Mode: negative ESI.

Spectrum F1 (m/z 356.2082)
81.0346   19 (C5H5O-) / 83.0503   100 (C5H7O-) / 101.0609   15 (C5H9O2-) / 143.1079   14 (C8H15O2-) / 145.0508   42 (C6H9O4-) / 185.1183   10 (C10H17O3-) / 188.0929   26 (C8H14NO4-) / 242.1397   11 (C12H20NO4-) / 338.1968   11 (C18H28NO5- (H2O lost)) / 356.2091   36 (C18H30NO6- precursor)
Assignment: Tentative composition C18H30NO6-. Energy setting: 27.5.

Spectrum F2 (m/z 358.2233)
59.0138   2 / 61.9883   100 / 115.9209   10 / 147.0451   7 (C9H7O2-)
Assignment: Composition C18H32NO6-; not identified further. Energy setting: 27.5.

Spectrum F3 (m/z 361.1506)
61.9883   4 / 73.0294   3 / 137.0974   7 (C9H13O-) / 155.1080   100 (C9H15O2-) / 156.1112   6 / 197.9921   3 / 198.9998   6 / 199.0976   69 (C10H15O4-) / 200.1013   4 / 361.1502   37 (C16H25O9- precursor)
Assignment: Ion C16H25O9-, likely [M-H]- of C16H26O9; structure open. Energy setting: 27.5.
Chance of each structure for C16H26O9 [M-H]-: CC(=CCCC(C)CC(=O)O)C(=O)OC1OC(CO)C(O)C(O)C1O (in silico) 7% | CC(CC=CCC(C)C(=O)OC1OC(CO)C(O)C(O)C1O)C(=O)O (in silico) 3% | something else 90%

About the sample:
Organism listed for the study: Coriandrum sativum
Instrument: Q Exactive
Project: Reference metabolome of Coriandrum sativum, several tissues, redundant spectra removed
